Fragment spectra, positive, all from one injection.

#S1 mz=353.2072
[69.0705, 57] "C5H9+";
[74.0971, 3];
[96.0812, 4] "C6H10N+";
[97.0650, 7] "C6H9O+";
[112.0396, 21] "C5H6NO2+";
[114.0916, 52] "C6H12NO+";
[126.0551, 5] "C6H8NO2+";
[129.0911, 16] "C7H13O2+";
[146.1176, 12] "C7H16NO2+";
[147.0807, 2];
[161.0963, 2];
[171.1163, 2];
[173.0967, 3];
[180.1019, 7] "C10H14NO2+";
[201.0912, 2];
[203.1060, 2];
[207.1131, 17] "C11H15N2O2+";
[208.0968, 100] "C11H14NO3+";
[215.1071, 3];
[221.1297, 4] "C12H17N2O2+";
[222.1126, 17] "C12H16NO3+";
[228.1593, 4];
[229.1230, 3];
[242.1749, 31] "C13H24NO3+";
[271.1328, 3];
[289.1436, 3];
[321.1815, 3];
[353.2072, 25] "C18H29N2O5+ (precursor)"
Call: Likely formula C18H28N2O5 ([M+H]+, ion C18H29N2O5+). tR 4.4 min.

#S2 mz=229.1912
[58.0295, 2];
[69.0705, 2];
[71.0862, 6] "C5H11+";
[85.0652, 2];
[86.0607, 2];
[88.1125, 8] "C5H14N+";
[99.0809, 2];
[109.0652, 4];
[114.0555, 1];
[114.0916, 100] "C6H12NO+";
[131.1181, 6] "C6H15N2O+ (C6H10O lost)";
[141.1023, 1];
[142.0865, 31] "C7H12NO2+ (C5H13N lost)";
[145.1340, 2];
[155.0853, 2];
[156.1384, 6] "C9H18NO+ (C3H7NO lost)";
[157.1003, 2];
[169.1026, 2];
[170.1540, 22] "C10H20NO+ (C2H5NO lost)";
[183.0804, 2];
[183.1168, 4];
[184.1334, 6] "C10H18NO2+ (C2H7N lost)";
[187.1120, 1];
[198.1489, 27] "C11H20NO2+ (CH5N lost)";
[201.0906, 2];
[201.1275, 2];
[221.1832, 1];
[229.1930, 4] "C12H25N2O2+ (precursor)"
Call: Likely formula C12H24N2O2 ([M+H]+, ion C12H25N2O2+). tR 4.4 min.

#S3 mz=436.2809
[57.0705, 12] "C4H9+";
[69.0340, 5] "C4H5O+";
[69.0706, 36] "C5H9+";
[71.0219, 5];
[74.0971, 98] "C4H12N+";
[96.0447, 13] "C5H6NO+";
[96.0814, 23] "C6H10N+";
[97.0651, 6] "C6H9O+";
[114.0918, 77] "C6H12NO+";
[139.9911, 4];
[159.0811, 5] "C11H11O+";
[164.1067, 12] "C10H14NO+";
[177.0558, 4] "C10H9O3+";
[182.0812, 5] "C9H12NO3+";
[191.1176, 13] "C11H15N2O+";
[192.1022, 100] "C11H14NO2+";
[195.0672, 5];
[228.1597, 30] "C12H22NO3+";
[240.0409, 4];
[303.3170, 8];
[354.1361, 5];
[375.0931, 5];
[400.1364, 6];
[418.2672, 7];
[436.2807, 15] "C23H38N3O5+ (precursor)"
Call: Likely formula C23H37N3O5 ([M+H]+, ion C23H38N3O5+). tR 4.5 min.

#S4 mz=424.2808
[57.0706, 12] "C4H9+";
[69.0708, 3];
[70.0657, 5] "C4H8N+";
[74.0971, 100] "C4H12N+";
[84.0450, 8] "C4H6NO+";
[96.0449, 10] "C5H6NO+";
[96.0812, 6] "C6H10N+";
[107.0857, 2];
[111.0440, 3];
[114.0917, 68] "C6H12NO+";
[132.1022, 6] "C6H14NO2+";
[134.0963, 3];
[152.1071, 40] "C9H14NO+";
[159.0811, 3];
[162.0912, 15] "C10H12NO+";
[179.1179, 7] "C10H15N2O+";
[180.1018, 59] "C10H14NO2+";
[218.8972, 10];
[223.1457, 2];
[227.1757, 6] "C12H23N2O2+";
[228.1596, 51] "C12H22NO3+";
[239.1061, 3];
[245.1873, 5] "C12H25N2O3+";
[292.2016, 4];
[343.1161, 3];
[343.1566, 3];
[406.2690, 3];
[424.2779, 6] "C22H38N3O5+ (precursor)"
Call: Composition C22H38N3O5+; not identified further. tR 4.6 min.

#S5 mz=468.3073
[57.0706, 2];
[69.0706, 3];
[74.0971, 16] "C4H12N+";
[79.0549, 2];
[83.0498, 5] "C5H7O+";
[96.0812, 11] "C6H10N+";
[111.0443, 4];
[113.1077, 3];
[114.0916, 100] "C6H12NO+";
[115.0756, 2];
[132.1020, 5] "C6H14NO2+";
[178.1233, 2];
[206.1175, 9] "C12H16NO2+";
[209.1649, 3];
[210.1492, 3];
[223.1444, 3];
[224.1282, 19] "C12H18NO3+";
[227.1751, 8] "C12H23N2O2+";
[228.1595, 27] "C12H22NO3+";
[245.1859, 8] "C12H25N2O3+";
[336.2274, 2];
[337.2122, 5] "C18H29N2O4+";
[340.2600, 3];
[341.2442, 7] "C18H33N2O4+";
[384.2482, 2];
[432.2857, 2];
[450.2961, 10] "C24H40N3O5+ (H2O lost)";
[468.3071, 16] "C24H42N3O6+ (precursor)"
Call: Composition C24H42N3O6+; not identified further. tR 4.6 min.

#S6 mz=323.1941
[69.0705, 14] "C5H9+";
[79.0549, 4] "C6H7+";
[96.0812, 100] "C6H10N+";
[97.0650, 3];
[114.0916, 81] "C6H12NO+";
[119.0855, 3];
[145.1015, 4] "C11H13+";
[157.1011, 4];
[159.1167, 3];
[161.0958, 4] "C11H13O+";
[171.1161, 3];
[173.0959, 4];
[175.1113, 4];
[178.1231, 5] "C11H16NO+";
[189.0911, 4];
[203.1069, 5] "C13H15O2+";
[209.1653, 4] "C12H21N2O+";
[210.1491, 6] "C12H20NO2+";
[213.1273, 3];
[217.1231, 5] "C14H17O2+";
[231.1015, 5];
[231.1378, 4];
[241.1233, 4];
[259.1319, 6];
[287.1268, 4];
[291.1698, 4];
[305.1392, 4];
[323.1928, 33] "C15H28N2NaO4+ (precursor)"
Call: Likely formula C15H28N2O4 ([M+Na]+, ion C15H28N2NaO4+). Class: Carboxylic acids and derivatives. Another ion of the same compound would help confirm this. tR 4.6 min.

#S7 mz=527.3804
[69.0705, 3];
[74.0971, 2];
[96.0812, 6] "C6H10N+";
[97.0654, 2];
[113.1077, 3];
[114.0917, 100] "C6H12NO+";
[115.0758, 2];
[132.1017, 3];
[169.1344, 3];
[170.1180, 2];
[209.1655, 7] "C12H21N2O+";
[210.1484, 2];
[226.1915, 2];
[227.1757, 7] "C12H23N2O2+";
[228.1596, 34] "C12H22NO3+";
[228.1860, 1];
[245.1865, 7] "C12H25N2O3+";
[282.2179, 1];
[322.2504, 2];
[340.2596, 7] "C18H34N3O3+";
[341.2435, 23] "C18H33N2O4+";
[358.2700, 8] "C18H36N3O4+";
[396.2845, 3];
[453.3443, 4];
[454.3281, 8] "C24H44N3O5+ (C3H7NO lost)";
[471.3547, 1];
[509.3722, 4] "C27H49N4O5+ (H2O lost)";
[527.3806, 11] "C27H51N4O6+ (precursor)"
Call: Likely formula C27H50N4O6 ([M+H]+, ion C27H51N4O6+). Class: Fatty Acyls. tR 4.6 min.
Candidates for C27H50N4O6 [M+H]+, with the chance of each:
- CCC(=O)NCCCCCC(=O)NCCCCCC(=O)NCCCCCC(=O)NCCCCCC(=O)O (in silico), p=0.22
- other, p=0.78

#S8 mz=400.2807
[69.0705, 6] "C5H9+";
[74.0971, 2];
[96.0813, 5] "C6H10N+";
[97.0653, 2];
[113.1078, 2];
[114.0916, 100] "C6H12NO+";
[129.0911, 6] "C7H13O2+";
[142.0864, 4];
[146.1176, 11] "C7H16NO2+";
[209.1646, 2];
[226.1916, 1];
[227.1752, 3];
[228.1594, 2];
[241.1909, 5] "C13H25N2O2+";
[242.1749, 16] "C13H24NO3+";
[254.1863, 1];
[255.1698, 2];
[259.2015, 10] "C13H27N2O3+";
[355.2591, 2];
[368.2556, 1];
[372.2856, 8] "C19H38N3O4+ (CO lost)";
[400.2849, 4] "C20H38N3O5+ (precursor)"
Call: Likely formula C20H37N3O5 ([M+H]+, ion C20H38N3O5+). tR 4.7 min.
Candidates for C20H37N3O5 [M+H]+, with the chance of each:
- COC(=O)CCCCCNC(=O)CCCCCNC(=O)CCCCCNC=O (in silico), p=0.17
- other, p=0.83

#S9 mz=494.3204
[54.9231, 4];
[57.0705, 6] "C4H9+";
[62.9885, 2];
[74.0971, 50] "C4H12N+";
[91.0048, 2];
[114.0913, 9] "C6H12NO+";
[218.0607, 10];
[254.2892, 2];
[303.3228, 3];
[476.1676, 2];
[494.3233, 100] "C24H45N3NaO6+ (precursor)"
Call: Likely formula C24H45N3O6 ([M+Na]+, ion C24H45N3NaO6+). Another ion of the same compound would help confirm this. tR 4.8 min.

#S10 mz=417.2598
[69.0705, 7] "C5H9+";
[70.0658, 4];
[74.0970, 15] "C4H12N+";
[83.0497, 4] "C5H7O+";
[96.0811, 5] "C6H10N+";
[97.0652, 3];
[111.0443, 4];
[112.0760, 7] "C6H10NO+";
[114.0916, 100] "C6H12NO+";
[115.0757, 3];
[119.0855, 4];
[121.1013, 3];
[129.0910, 4] "C7H13O2+";
[146.1173, 13] "C7H16NO2+";
[159.0800, 3];
[185.0961, 3];
[197.0952, 3];
[223.1117, 3];
[239.1411, 3];
[240.1226, 4];
[240.1596, 9] "C13H22NO3+";
[242.1741, 6];
[265.1229, 3];
[285.1829, 3];
[307.1352, 3];
[353.1761, 3];
[399.1401, 3];
[399.2474, 7]
Call: Likely formula C20H36N2O7 ([M+H]+, ion C20H37N2O7+). tR 4.9 min.

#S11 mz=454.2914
[69.0705, 3];
[74.0971, 6] "C4H12N+";
[96.0813, 8] "C6H10N+";
[97.0652, 2];
[113.1077, 3];
[114.0556, 4];
[114.0916, 100] "C6H12NO+";
[115.0758, 1];
[126.0552, 1];
[132.1020, 5] "C6H14NO2+";
[182.1179, 2];
[209.1290, 1];
[209.1645, 1];
[210.1128, 4] "C11H16NO3+";
[227.1754, 9] "C12H23N2O2+";
[228.1232, 2];
[228.1596, 20] "C12H22NO3+";
[245.1860, 10] "C12H25N2O3+";
[322.2130, 3];
[323.1959, 1];
[436.2811, 1];
[454.2903, 4] "C23H40N3O6+ (precursor)"
Call: Tentative composition C23H40N3O6+. tR 4.9 min.

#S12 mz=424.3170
[57.0705, 1];
[69.0706, 3];
[74.0971, 9] "C4H12N+";
[96.0812, 6] "C6H10N+";
[97.0652, 1];
[113.1077, 4];
[114.0916, 100] "C6H12NO+";
[115.0758, 2];
[132.1018, 2];
[197.1646, 3];
[209.1650, 3];
[217.2191, 2];
[226.1919, 1];
[227.1754, 4] "C12H23N2O2+";
[228.1595, 30] "C12H22NO3+";
[311.2337, 1];
[340.2592, 2];
[341.2436, 15] "C18H33N2O4+ (C5H9N lost)"
Call: Formula only (level 4): C23H41N3O4, [M+H]+. tR 5.0 min.

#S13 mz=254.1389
[69.0706, 73] "C5H9+";
[87.0814, 1];
[97.0650, 5] "C6H9O+";
[114.0918, 1];
[126.0552, 38] "C6H8NO2+";
[129.0913, 3];
[194.1177, 10] "C11H16NO2+ (C2H4O2 lost)";
[222.1125, 100] "C12H16NO3+ (CH4O lost)";
[254.1393, 21] "C13H20NO4+ (precursor)"
Call: Tentative composition C13H20NO4+. tR 5.0 min.

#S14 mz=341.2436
[69.0705, 4] "C5H9+";
[79.0548, 3];
[81.0705, 1];
[84.0814, 2];
[96.0812, 14] "C6H10N+";
[97.0652, 3];
[98.0968, 4] "C6H12N+";
[100.0762, 2];
[114.0916, 27] "C6H12NO+";
[115.0757, 3];
[126.0915, 13] "C7H12NO+";
[132.1020, 7] "C6H14NO2+";
[142.0863, 2];
[147.1169, 2];
[164.1434, 1];
[175.1117, 2];
[182.1540, 5] "C11H20NO+";
[192.1382, 56] "C12H18NO+";
[209.1649, 29] "C12H21N2O+";
[210.1488, 100] "C12H20NO2+";
[228.1594, 2];
[323.2327, 2];
[341.2435, 17] "C18H33N2O4+ (precursor)"
Call: Composition C18H33N2O4+; not identified further. tR 5.1 min.

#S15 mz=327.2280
[67.0549, 3];
[71.0498, 3];
[71.0862, 7] "C5H11+";
[85.0653, 6] "C5H9O+";
[88.1126, 17] "C5H14N+";
[95.0496, 9] "C6H7O+";
[98.0969, 2];
[100.0761, 3];
[110.0603, 4];
[111.0443, 7] "C6H7O2+";
[112.0760, 25] "C6H10NO+";
[113.0600, 5] "C6H9O2+";
[114.0916, 7] "C6H12NO+";
[128.0708, 5] "C6H10NO2+";
[130.0864, 6] "C6H12NO2+";
[140.0706, 7] "C7H10NO2+";
[152.1437, 2];
[170.1539, 79] "C10H20NO+";
[182.1173, 2];
[194.1177, 7] "C11H16NO2+";
[198.1488, 100] "C11H20NO2+";
[204.1020, 3];
[212.1280, 8] "C11H18NO3+";
[222.1125, 12];
[239.1389, 3];
[240.1229, 37] "C12H18NO4+ (C5H13N lost)";
[309.2178, 2];
[327.2282, 14] "C17H31N2O4+ (precursor)"
Call: Composition C17H31N2O4+; not identified further. tR 5.1 min.

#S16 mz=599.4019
[69.0705, 7] "C5H9+";
[73.0290, 3];
[74.0969, 3];
[87.0444, 3];
[89.0602, 19];
[96.0813, 10] "C6H10N+";
[97.0651, 3];
[113.1078, 2];
[114.0916, 100] "C6H12NO+";
[129.0910, 8] "C7H13O2+";
[133.0860, 6];
[146.1176, 11] "C7H16NO2+";
[209.1649, 7] "C12H21N2O+";
[210.1117, 2];
[210.1490, 4];
[227.1757, 6] "C12H23N2O2+";
[228.1595, 20] "C12H22NO3+";
[241.1910, 5] "C13H25N2O2+";
[242.1750, 36] "C13H24NO3+";
[259.2016, 12] "C13H27N2O3+";
[341.2452, 6] "C18H33N2O4+";
[354.2747, 9];
[355.2593, 21] "C19H35N2O4+";
[372.2852, 13];
[468.3434, 13] "C25H46N3O5+";
[485.3671, 6];
[581.3938, 6] "C30H53N4O7+ (H2O lost)";
[599.4012, 3] "C30H55N4O8+ (precursor)"
Call: Likely formula C30H54N4O8 ([M+H]+, ion C30H55N4O8+). Class: Fatty Acyls. tR 5.2 min.
Candidates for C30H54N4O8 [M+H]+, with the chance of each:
- COC(=O)CCCCCNC(=O)CCCCCNC(=O)CCCCCNC(=O)CCCCCNC(=O)CCCC(=O)O (in silico), p=0.10
- other, p=0.90

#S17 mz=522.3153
[57.0706, 1] "C4H9+";
[58.0335, 4];
[58.0371, 1];
[74.0971, 10] "C4H12N+";
[78.9173, 1];
[114.0918, 2] "C6H12NO+";
[377.2054, 1] "C18H30N2NaO5+";
[394.2676, 16] "C19H37N3NaO4+";
[434.2632, 1] "C21H37N3NaO5+ (C4H8O2 lost)";
[490.2858, 1];
[522.3154, 100] "C25H45N3NaO7+ (precursor)"
Call: Likely formula C25H45N3O7 ([M+Na]+, ion C25H45N3NaO7+). Class: Fatty Acyls. Another ion of the same compound would help confirm this. tR 5.2 min.

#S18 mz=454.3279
[57.0707, 2];
[69.0706, 4] "C5H9+";
[74.0971, 21] "C4H12N+";
[79.0548, 2];
[84.0812, 2];
[96.0813, 15] "C6H10N+";
[97.0653, 3];
[98.0968, 4];
[114.0917, 47] "C6H12NO+";
[115.0756, 1];
[126.0915, 11] "C7H12NO+";
[132.1021, 4];
[142.0866, 2];
[147.1167, 2];
[164.1437, 1];
[182.1538, 4] "C11H20NO+";
[192.1383, 56] "C12H18NO+";
[209.1649, 25] "C12H21N2O+";
[210.1489, 100] "C12H20NO2+";
[219.7901, 2];
[227.1756, 5] "C12H23N2O2+";
[228.1595, 42] "C12H22NO3+";
[239.1392, 2];
[245.1862, 9] "C12H25N2O3+";
[322.2485, 8];
[323.2327, 3];
[436.3179, 6] "C24H42N3O4+ (H2O lost)";
[454.3279, 26] "C24H44N3O5+ (precursor)"
Call: Composition C24H44N3O5+; not identified further. tR 5.4 min.

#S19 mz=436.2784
[57.0703, 2];
[69.0704, 2];
[74.0971, 20] "C4H12N+";
[107.0858, 2];
[114.0917, 21] "C6H12NO+";
[139.0747, 2];
[211.1106, 2];
[217.9945, 6];
[218.0217, 6];
[303.3307, 3];
[335.1934, 2];
[336.2625, 100] "C17H35N3NaO2+";
[436.2788, 27] "C21H39N3NaO5+ (precursor)"
Call: Likely formula C21H39N3O5 ([M+Na]+, ion C21H39N3NaO5+). Class: Fatty Acyls. Another ion of the same compound would help confirm this. tR 5.4 min.

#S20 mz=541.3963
[69.0705, 5] "C5H9+";
[74.0971, 9] "C4H12N+";
[96.0814, 6] "C6H10N+";
[113.1076, 3];
[114.0916, 100] "C6H12NO+";
[129.0909, 4] "C7H13O2+";
[146.1178, 7] "C7H16NO2+";
[156.1384, 8] "C9H18NO+";
[169.1336, 2];
[173.1642, 2];
[209.1652, 7] "C12H21N2O+";
[217.0462, 2];
[217.0720, 8];
[227.1749, 4];
[228.1592, 11] "C12H22NO3+";
[241.1914, 2];
[242.1750, 25] "C13H24NO3+";
[259.2021, 8] "C13H27N2O3+";
[269.2219, 4];
[341.2438, 7] "C18H33N2O4+";
[354.2748, 4] "C19H36N3O3+";
[355.2592, 11] "C19H35N2O4+";
[372.2846, 8];
[382.3060, 3];
[467.3555, 3];
[468.3455, 5];
[509.3675, 2];
[541.3951, 9] "C28H53N4O6+ (precursor)"
Call: Likely formula C28H52N4O6 ([M+H]+, ion C28H53N4O6+). Class: Fatty Acyls. tR 5.5 min.

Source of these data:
Source given for the study: environmental samples
MS platform: Q Exactive
Sample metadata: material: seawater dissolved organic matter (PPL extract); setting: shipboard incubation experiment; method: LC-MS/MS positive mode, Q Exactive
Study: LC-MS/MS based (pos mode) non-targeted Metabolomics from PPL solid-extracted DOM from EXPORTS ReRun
